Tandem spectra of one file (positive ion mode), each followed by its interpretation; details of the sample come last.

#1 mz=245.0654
strong (>30%): 105.055 [C4H9O3+] 157.049 [C7H9O4+ (C3H4O3 lost)] 217.071 [C9H13O6+ (CO lost)]
medium (5-30%): 75.044 [C3H7O2+] 84.960 99.044 [C5H7O2+] 143.034 [C6H7O4+] 153.019 [C7H5O4+ (C3H8O3 lost)] 171.029 [C7H7O5+ (C3H6O2 lost)] 186.052 189.076 [C8H13O5+ (C2O2 lost)] 240.910 245.066 [C10H13O7+ precursor]
weak (<5%): 115.039 [C5H7O3+]
ID: The ion is C10H13O7+. (p = 0.94). Retention time: 2.3 min.

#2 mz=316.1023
strong (>30%): 225.039 [C10H9O6+ (C3H9NO2 lost)] 239.055 [C11H11O6+ (C2H7NO2 lost)]
medium (5-30%): 86.096 153.018 [C7H5O4+] 207.029 [C10H7O5+] 210.017 249.039 [C12H9O6+ (CH9NO2 lost)]
weak (<5%): 102.091 139.039 199.182 240.059 298.118
ID: Tentative composition C13H18NO8+. (p = 0.76). Retention time: 1.9 min.

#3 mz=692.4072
strong (>30%): 87.044 [C4H7O2+] 89.060 [C4H9O2+] 133.086 [C6H13O3+]
medium (5-30%): 69.034 [C4H5O+] 99.044 [C5H7O2+] 111.044 [C6H7O2+] 125.060 [C7H9O2+] 155.070 [C8H11O3+] 173.081 [C8H13O4+] 177.112 [C8H17O4+] 447.348 [C28H47O4+] 538.446
weak (<5%): 117.091 [C6H13O2+] 428.195
ID: Ion C30H62NO16+, likely [M+NH4]+ of C30H58O16; structure open. (p = 0.94). Retention time: 2.2 min.

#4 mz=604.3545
strong (>30%): 87.044 [C4H7O2+] 89.060 [C4H9O2+] 133.086 [C6H13O3+]
medium (5-30%): 69.034 [C4H5O+] 73.029 [C3H5O2+] 83.049 [C5H7O+] 86.097 99.044 [C5H7O2+] 111.044 [C6H7O2+] 125.060 [C7H9O2+] 155.070 [C8H11O3+] 173.081 [C8H13O4+] 177.112 [C8H17O4+] 587.327 [C26H51O14+ (NH3 lost)]
ID: Ion C26H54NO14+, likely [M+NH4]+ of C26H50O14; structure open. (p = 0.95). Retention time: 2.1 min.

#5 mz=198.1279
strong (>30%): 91.054 [C7H7+]
medium (5-30%): 72.081 [C4H10N+] 181.101 [C14H13+ (NH3 lost)] 198.128 [C14H16N+ precursor]
weak (<5%): 92.058 106.065 [C7H8N+ (C7H8 lost)] 125.003 155.126 172.134
ID: The ion is C14H16N+. Likely class: Benzene and substituted derivatives. (p = 1.00). Retention time: 2.1 min.

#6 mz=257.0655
strong (>30%): 165.018 [C8H5O4+ (C3H8O3 lost)] 183.029 [C8H7O5+ (C3H6O2 lost)] 239.055 [C11H11O6+ (H2O lost)]
medium (5-30%): 180.042 197.045 [C9H9O5+ (C2H4O2 lost)] 211.060 [C10H11O5+ (CH2O2 lost)] 225.040 [C10H9O6+ (CH4O lost)]
weak (<5%): 75.044 89.060 [C4H9O2+] 109.028 [C6H5O2+] 137.023 163.039 166.022 257.067 [C11H13O7+ precursor]
ID: Ion C11H13O7+, likely [M+H]+ of C11H12O7; structure open. (p = 0.94). Retention time: 2.0 min.

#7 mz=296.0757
strong (>30%): 219.029 [C11H7O5+ (C2H7NO2 lost)] 279.049 [C13H11O7+ (NH3 lost)]
medium (5-30%): 125.023 [C6H5O3+] 153.018 [C7H5O4+] 233.044 [C12H9O5+ (CH5NO2 lost)] 251.055 [C12H11O6+ (CH3NO lost)] 261.039 [C13H9O6+ (H2O + NH3 lost)] 280.053
weak (<5%): 127.039 203.034 235.060
ID: Ion C13H14NO7+, likely [M+NH4]+ of C13H10O7; structure open. (p = 0.99). Retention time: 1.9 min.

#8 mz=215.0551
strong (>30%): 155.034 [C7H7O4+ (C2H4O2 lost)] 156.042 [C7H8O4+•] 159.065 [C7H11O4+ (C2O2 lost)] 171.065 [C8H11O4+ (CO2 lost)] 215.055 [C9H11O6+ precursor]
medium (5-30%): 75.044 [C3H7O2+] 83.049 [C5H7O+] 99.044 [C5H7O2+] 113.023 [C5H5O3+] 125.023 [C6H5O3+ (C3H6O3 lost)] 127.039 [C6H7O3+ (C3H4O3 lost)] 128.047 183.029 [C8H7O5+ (CH4O lost)] 187.060 [C8H11O5+ (CO lost)]
ID: Ion C9H11O6+, likely [M+H]+ of C9H10O6; structure open. (p = 0.94). Retention time: 2.2 min.

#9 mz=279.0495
strong (>30%): 219.029 [C11H7O5+ (C2H4O2 lost)] 233.044 [C12H9O5+ (CH2O2 lost)] 251.055 [C12H11O6+ (CO lost)] 261.039 [C13H9O6+ (H2O lost)] 279.049 [C13H11O7+ precursor]
medium (5-30%): 125.023 [C6H5O3+] 127.039 [C6H7O3+] 153.018 [C7H5O4+] 203.034 [C11H7O4+ (C2H4O3 lost)]
weak (<5%): 163.039 191.034 220.032 235.060 252.058
ID: The ion is C13H11O7+. (p = 0.99) Co-elutes with scan 7, which gives this ion as a fragment: possibly formed in the source. Retention time: 1.9 min.

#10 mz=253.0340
strong (>30%): 221.008 239.019 [C10H7O7+ (CH2 lost)]
medium (5-30%): 235.024 [C11H7O6+ (H2O lost)] 238.071
weak (<5%): 121.028 [C7H5O2+] 165.018 183.029 193.013 222.012 239.074 253.034 [C11H9O7+ precursor]
ID: The ion is C11H9O7+. (p = 0.99). Retention time: 1.8 min.

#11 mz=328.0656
strong (>30%): 311.039 [C13H11O9+ (NH3 lost)]
medium (5-30%): 89.060 [C4H9O2+] 133.086 179.034 [C9H7O4+] 193.050 [C10H9O4+] 205.013 221.044 [C11H9O5+] 223.024 [C10H7O6+] 237.040 [C11H9O6+ (C2H5NO3 lost)] 293.028 [C13H9O8+ (H2O + NH3 lost)] 312.041
weak (<5%): 177.112 265.035 283.175
ID: Ion C13H14NO9+, likely [M+NH4]+ of C13H10O9; structure open. (p = 0.99). Retention time: 1.9 min.

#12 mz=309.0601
strong (>30%): 221.045 [C11H9O5+ (C3H4O3 lost)] 277.034 [C13H9O7+ (CH4O lost)]
medium (5-30%): 217.014 245.008 249.039 [C12H9O6+ (C2H4O2 lost)] 278.038 309.060 [C14H13O8+ precursor]
weak (<5%): 136.076 153.018 189.019 191.035 [C10H7O4+] 206.021 235.025
ID: The ion is C14H13O8+. (p = 0.99). Retention time: 2.0 min.

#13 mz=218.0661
strong (>30%): 169.013 [C7H5O5+ (CH7NO lost)] 201.039 [C8H9O6+ (NH3 lost)]
medium (5-30%): 125.023 [C6H5O3+ (C2H7NO3 lost)] 170.016 190.953
weak (<5%): 104.034 154.998 155.071 157.050 172.097 172.943 173.081 202.044
ID: Ion C8H12NO6+, likely [M+NH4]+ of C8H8O6; structure open. (p = 0.95). Retention time: 2.2 min.

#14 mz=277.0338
strong (>30%): 277.034 [C13H9O7+ precursor]
medium (5-30%): 221.045 [C11H9O5+ (C2O2 lost)] 249.039 [C12H9O6+ (CO lost)]
weak (<5%): 153.018 [C7H5O4+] 163.039 178.026 189.018 191.034 [C10H7O4+ (C3H2O3 lost)] 193.050 206.021 [C10H6O5+•] 222.049 234.016 245.008 250.042
ID: Tentative composition C13H9O7+. (p = 0.81). Retention time: 2.5 min.

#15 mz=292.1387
strong (>30%): 215.055 [C9H11O6+ (C3H11NO lost)]
medium (5-30%): 155.034 [C7H7O4+] 156.042 159.065 [C7H11O4+] 171.065 [C8H11O4+] 187.060 [C8H11O5+]
weak (<5%): 75.044 125.023 183.029 216.059
ID: Ion C12H22NO7+, likely [M+NH4]+ of C12H18O7; structure open. (p = 0.97). Retention time: 2.3 min.

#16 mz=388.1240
strong (>30%): 139.039 [C7H7O3+] 261.039 [C13H9O6+] 321.060 [C15H13O8+ (CH9NO2 lost)]
medium (5-30%): 115.039 [C5H7O3+] 183.029 [C8H7O5+] 209.045 [C10H9O5+] 215.055 [C9H11O6+] 217.050 233.045 237.040 [C11H9O6+] 251.054 [C12H11O6+] 277.070 [C14H13O6+] 289.034 [C14H9O7+ (C2H13NO3 lost)] 353.087 [C16H17O9+ (H2O + NH3 lost)]
ID: Ion C16H22NO10+, likely [M+NH4]+ of C16H18O10; structure open. (p = 0.96). Retention time: 2.1 min.
Chance of each structure for C16H18O10 [M+NH4]+: COC(=O)C1=C(O)C(C(=O)OC)C2C(C(=O)OC)=C(O)C(C(=O)OC)C12 0.22; none of these 0.78

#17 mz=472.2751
strong (>30%): 87.044 [C4H7O2+] 89.060 [C4H9O2+] 99.044 [C5H7O2+] 111.044 [C6H7O2+] 133.086 [C6H13O3+] 455.248 [C20H39O11+ (NH3 lost)]
medium (5-30%): 69.034 [C4H5O+] 83.049 [C5H7O+] 125.060 [C7H9O2+] 151.097 [C6H15O4+] 155.070 [C8H11O3+] 177.112 [C8H17O4+] 261.132 305.160
ID: Ion C20H42NO11+, likely [M+NH4]+ of C20H38O11; structure open. (p = 0.97). Retention time: 1.9 min.
Chance of each structure for C20H38O11 [M+NH4]+: OCCOCCOCCOCCOC1COC2C(OCCOCCOCCO)COC12 (in silico) 0.12; OCCOCCOCCOCCOC=COC=COCCOCCOCCOCCO (in silico) 0.03; none of these 0.85

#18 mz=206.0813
strong (>30%): 146.060 [C9H8NO+ (C2H4O2 lost)]
medium (5-30%): 88.039 [C3H6NO2+] 147.064 174.054 [C10H8NO2+ (CH4O lost)]
weak (<5%): 89.060 100.076
ID: Ion C11H12NO3+, likely [M+H]+ of C11H11NO3; structure open. (p = 0.97). Retention time: 2.4 min.
Chance of each structure for C11H11NO3 [M+H]+: Methyl oxindole-3-acetate, COC(=O)CC1C(=O)Nc2ccccc21 0.40; none of these 0.60

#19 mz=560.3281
strong (>30%): 87.044 [C4H7O2+] 89.060 [C4H9O2+] 99.044 [C5H7O2+] 133.086 [C6H13O3+]
medium (5-30%): 69.034 [C4H5O+] 73.029 [C3H5O2+] 83.049 [C5H7O+] 111.044 [C6H7O2+] 125.060 [C7H9O2+] 131.070 [C6H11O3+] 155.070 [C8H11O3+] 173.081 [C8H13O4+] 177.112 [C8H17O4+] 543.301 [C24H47O13+ (NH3 lost)]
ID: Ion C24H50NO13+, likely [M+NH4]+ of C24H46O13; structure open. (p = 0.98). Retention time: 2.0 min.

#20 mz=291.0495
strong (>30%): 99.044 165.018 [C8H5O4+] 183.029 [C8H7O5+] 245.044 [C13H9O5+ (CH2O2 lost)] 273.039 [C14H9O6+ (H2O lost)] 291.050 [C14H11O7+ precursor]
medium (5-30%): 125.023 [C6H5O3+] 127.039 [C6H7O3+] 141.018 [C6H5O4+] 177.018 [C9H5O4+] 195.028 [C9H7O5+ (C5H4O2 lost)] 221.044 [C11H9O5+ (C3H2O2 lost)] 247.060 [C13H11O5+ (CO2 lost)] 263.054 [C13H11O6+ (CO lost)]
ID: The ion is C14H11O7+. (p = 0.99). Retention time: 2.4 min.

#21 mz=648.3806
strong (>30%): 87.044 [C4H7O2+] 89.060 [C4H9O2+] 133.086 [C6H13O3+]
medium (5-30%): 69.034 [C4H5O+] 99.044 [C5H7O2+] 111.044 [C6H7O2+] 155.071 [C8H11O3+] 177.112 [C8H17O4+]
weak (<5%): 70.066 83.049 [C5H7O+] 125.060 131.071 137.060 239.152
ID: Ion C28H58NO15+, likely [M+NH4]+ of C28H54O15; structure open. (p = 0.94). Retention time: 2.1 min.
Chance of each structure for C28H54O15 [M+NH4]+: OCCOCCOCCOCCOCCOCCOC1COC2C(OCCOCCOCCOCCOCCO)COC12 (in silico) 0.14; none of these 0.86

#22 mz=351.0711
strong (>30%): 232.037 [C12H8O5+•] 287.018 319.045 [C15H11O8+ (CH4O lost)]
medium (5-30%): 109.101 194.021 [C9H6O5+•] 207.029 [C10H7O5+] 219.030 [C11H7O5+] 221.045 [C11H9O5+] 231.029 [C12H7O5+] 245.045 [C13H9O5+] 259.024 [C13H7O6+ (C3H8O3 lost)] 273.039 [C14H9O6+ (C2H6O3 lost)] 291.050 [C14H11O7+ (C2H4O2 lost)] 301.034 [C15H9O7+ (CH6O2 lost)]
ID: Ion C16H15O9+, likely [M+H]+ of C16H14O9; structure open. (p = 0.97). Retention time: 2.2 min.

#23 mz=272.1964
strong (>30%): 272.197 [C13H26N3O3+ precursor]
medium (5-30%): 128.143 [C8H18N+] 130.159 [C8H20N+] 157.170 [C9H21N2+] 183.186 [C11H23N2+ (C2H3NO3 lost)] 212.176 [C11H22N3O+ (C2H4O2 lost)] 227.176 [C12H23N2O2+ (CH3NO lost)]
weak (<5%): 184.189 213.160 [C11H21N2O2+ (C2H5NO lost)] 228.178 254.187 255.171 [C13H23N2O3+ (NH3 lost)]
ID: Tentative composition C13H26N3O3+. (p = 0.60). Retention time: 1.9 min.

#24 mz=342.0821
strong (>30%): 179.034 [C9H7O4+] 223.024 [C10H7O6+] 279.050 [C13H11O7+ (CH5NO2 lost)] 311.039 [C13H11O9+ (CH5N lost)]
medium (5-30%): 193.050 [C10H9O4+] 205.014 233.008 235.060 [C12H11O5+] 237.039 [C11H9O6+] 293.028 [C13H9O8+ (CH7NO lost)] 307.044 [C14H11O8+ (H2O + NH3 lost)] 312.043 325.055 [C14H13O9+ (NH3 lost)]
weak (<5%): 151.039 [C8H7O3+]
ID: Ion C14H16NO9+, likely [M+NH4]+ of C14H12O9; structure open. (p = 0.99). Retention time: 2.5 min.

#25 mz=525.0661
strong (>30%): 89.060 133.086 137.024 [C7H5O3+] 165.018 [C8H5O4+] 179.034 [C9H7O4+] 203.034 [C11H7O4+] 231.029 [C12H7O5+] 249.039 [C12H9O6+] 275.019 [C13H7O7+] 277.034 [C13H9O7+] 368.017 493.040 [C24H13O12+ (CH4O lost)]
medium (5-30%): 263.019 [C12H7O7+] 316.022 [C15H8O8+•]
ID: The ion is C25H17O13+. Likely class: Benzopyrans. (p = 0.90). Retention time: 2.5 min.

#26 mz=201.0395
strong (>30%): 187.024 [C7H7O6+ (CH2 lost)]
medium (5-30%): 85.028 [C4H5O2+] 113.023 [C5H5O3+ (C3H4O3 lost)] 128.951 201.040 [C8H9O6+ precursor]
weak (<5%): 131.974 146.961 155.975 157.050 [C7H9O4+ (CO2 lost)] 169.013 188.027
ID: Ion C8H9O6+, likely [M+H]+ of C8H8O6; structure open. (p = 0.99). Retention time: 2.0 min.

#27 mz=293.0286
strong (>30%): 193.050 [C10H9O4+ (C3O4 lost)] 205.013
medium (5-30%): 72.081 84.081 137.024 [C7H5O3+] 150.031 [C8H6O3+•] 151.039 177.018 [C9H5O4+] 178.026 [C9H6O4+•] 179.034 [C9H7O4+] 209.009 [C9H5O6+ (C4H4O2 lost)] 233.009 237.040 [C11H9O6+ (C2O2 lost)] 293.029 [C13H9O8+ precursor]
ID: Level 4: C13H9O8+. Retention time: 2.5 min.

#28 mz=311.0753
strong (>30%): 191.034 [C10H7O4+] 219.029 [C11H7O5+ (C3H8O3 lost)] 233.044 [C12H9O5+ (C2H6O3 lost)] 251.055 [C12H11O6+ (C2H4O2 lost)] 261.039 [C13H9O6+ (CH6O2 lost)] 293.065 [C14H13O7+ (H2O lost)]
medium (5-30%): 139.039 [C7H7O3+] 163.039 [C9H7O3+] 167.034 [C8H7O4+] 177.018 [C9H5O4+] 211.024 [C9H7O6+] 223.061 [C11H11O5+ (C3H4O3 lost)] 275.055 [C14H11O6+ (2 H2O lost)] 311.076 [C14H15O8+ precursor]
ID: Ion C14H15O8+, likely [M+H]+ of C14H14O8; structure open. (p = 0.97). Retention time: 1.8 min.

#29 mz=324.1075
strong (>30%): 219.029 [C11H7O5+] 225.039 [C10H9O6+ (C5H9NO lost)] 249.039 [C12H9O6+ (C3H9NO lost)] 279.050 [C13H11O7+ (C2H7N lost)]
medium (5-30%): 143.034 [C6H7O4+] 153.018 [C7H5O4+] 193.013 [C9H5O5+] 211.024 [C9H7O6+] 233.045 [C12H9O5+ (C3H9NO2 lost)] 251.055 [C12H11O6+ (C3H7NO lost)] 261.039 [C13H9O6+ (C2H9NO lost)] 265.033 [C12H9O7+ (C3H9N lost)] 293.030 311.040
ID: The ion is C15H18NO7+. (p = 0.94). Retention time: 1.9 min.

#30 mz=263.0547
strong (>30%): 203.034 [C11H7O4+ (C2H4O2 lost)] 235.060 [C12H11O5+ (CO lost)] 263.055 [C13H11O6+ precursor]
medium (5-30%): 151.039 [C8H7O3+] 155.034 [C7H7O4+] 204.037 207.066 [C11H11O4+ (C2O2 lost)] 236.064
weak (<5%): 111.008 [C5H3O3+] 116.071 120.081 123.044 137.023 193.049 [C10H9O4+ (C3H2O2 lost)]
ID: The ion is C13H11O6+. (p = 0.94). Retention time: 1.8 min.

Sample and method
Source given for the study: environmental samples
Mass spectrometer: Q Exactive
Preparation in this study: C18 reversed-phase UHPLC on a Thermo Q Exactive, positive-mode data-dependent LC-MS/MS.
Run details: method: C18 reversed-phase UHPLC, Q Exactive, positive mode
Project: EMP 500 Metabolomics
